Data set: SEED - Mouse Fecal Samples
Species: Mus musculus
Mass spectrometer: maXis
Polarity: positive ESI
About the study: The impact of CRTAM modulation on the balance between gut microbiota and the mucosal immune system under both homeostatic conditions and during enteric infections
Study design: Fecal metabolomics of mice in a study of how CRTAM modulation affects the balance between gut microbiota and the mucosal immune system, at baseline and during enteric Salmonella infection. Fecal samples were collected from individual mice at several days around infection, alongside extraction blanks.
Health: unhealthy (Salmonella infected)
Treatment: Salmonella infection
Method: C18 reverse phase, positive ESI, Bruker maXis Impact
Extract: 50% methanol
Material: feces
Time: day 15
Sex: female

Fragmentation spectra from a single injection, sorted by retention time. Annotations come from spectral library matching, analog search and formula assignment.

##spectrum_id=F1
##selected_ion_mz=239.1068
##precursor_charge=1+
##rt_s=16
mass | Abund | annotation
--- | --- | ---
88.0769 | 50 | C4H10NO+ loss of C4H9NO3S
99.0925 | 126 | C5H11N2+ loss of C3H8O4S
128.0964 | 97 | 
131.1187 | 395 | C6H15N2O+ loss of C2H4O3S
143.1173 | 69 | 
152.0381 | 310 | C4H10NO3S+ loss of C4H9NO
164.0388 | 73 | C5H10NO3S+ loss of C3H9NO
192.0566 | 111 | 
221.0982 | 53 | 
239.1065 | 1000 | precursor
//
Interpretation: Tentative: 4-(2-Hydroxyethyl)-1-piperazineethanesulfonic acid (C8H18N2O4S, [M+H]+), O=S(=O)([O-])CCN1CC[NH+](CCO)CC1, or a close isomer. (Organoheterocyclic compounds > Diazinanes)

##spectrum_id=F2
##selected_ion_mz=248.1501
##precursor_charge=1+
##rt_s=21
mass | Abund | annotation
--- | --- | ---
84.0788 | 54 | 
85.0294 | 1000 | C4H5O2+ loss of C7H17NO3
103.0396 | 127 | C4H7O3+ loss of C7H15NO2
144.1016 | 154 | 
148.0555 | 42 | 
156.9866 | 70 | 
174.9901 | 56 | 
189.0772 | 42 | C8H13O5+ loss of C3H9N
232.0804 | 39 | 
248.1477 | 128 | precursor
//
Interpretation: CAR 4:0;O, C11H21NO5, [M+H]+; acylcarnitine by its class-specific fragments.

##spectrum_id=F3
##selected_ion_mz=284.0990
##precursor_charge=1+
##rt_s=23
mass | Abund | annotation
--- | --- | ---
116.0718 | 36 | 
134.0610 | 38 | 
135.0294 | 180 | C4H7O5+ loss of C6H7N5
152.0572 | 1000 | C5H6N5O+ loss of C5H8O4
153.0405 | 55 | 
153.0586 | 102 | 
196.0867 | 35 | 
241.1205 | 36 | 
//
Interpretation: Ion C10H14N5O5+, likely [M+H]+ of C10H13N5O5; structure open. Likely class: Purine nucleosides.
Possible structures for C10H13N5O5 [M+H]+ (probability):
- Guanosine, Nc1nc2c(ncn2C2OC(CO)C(O)C2O)c(=O)[nH]1 0.42
- something else 0.58

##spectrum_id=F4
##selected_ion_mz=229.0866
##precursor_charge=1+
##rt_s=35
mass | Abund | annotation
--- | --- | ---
131.0502 | 241 | C9H7O+ loss of C5H6O2
147.0462 | 217 | 
155.0850 | 198 | 
158.0748 | 204 | 
159.0453 | 256 | C10H7O2+ loss of C4H6O
175.0394 | 828 | C10H7O3+ loss of C4H6
187.0394 | 196 | C11H7O3+ loss of C3H6
213.0562 | 461 | C13H9O3+ loss of CH4
214.0622 | 432 | 
229.0865 | 1000 | precursor
//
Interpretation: Ion C14H13O3+, likely [M+H]+ of C14H12O3; structure open.
Possible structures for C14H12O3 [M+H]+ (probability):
- Seselin, CC1(C)C=Cc2c(ccc3ccc(=O)oc23)O1 0.09
- Xanthyletin, CC1(C)C=Cc2cc3ccc(=O)oc3cc2O1 0.09
- something else 0.82

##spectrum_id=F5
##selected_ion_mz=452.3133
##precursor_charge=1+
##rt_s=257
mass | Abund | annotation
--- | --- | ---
110.0726 | 654 | C5H8N3+
111.0749 | 52 | 
140.0680 | 36 | 
156.0778 | 351 | C6H10N3O2+
222.1593 | 66 | 
391.2903 | 35 | 
406.3067 | 404 | C23H40N3O3+ loss of CH2O2
407.3102 | 76 | 
408.3162 | 48 | 
452.3129 | 1000 | precursor
//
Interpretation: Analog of *NC(Cc1ncc[nH]1)C(=O)O with * = one 18:2 acyl chain; mass difference +34.0055, +H2O2. Ion C24H42N3O5+, neutral C24H41N3O5. Suggests two hydroxyls across a double bond. Treat the relationship as a lead only.
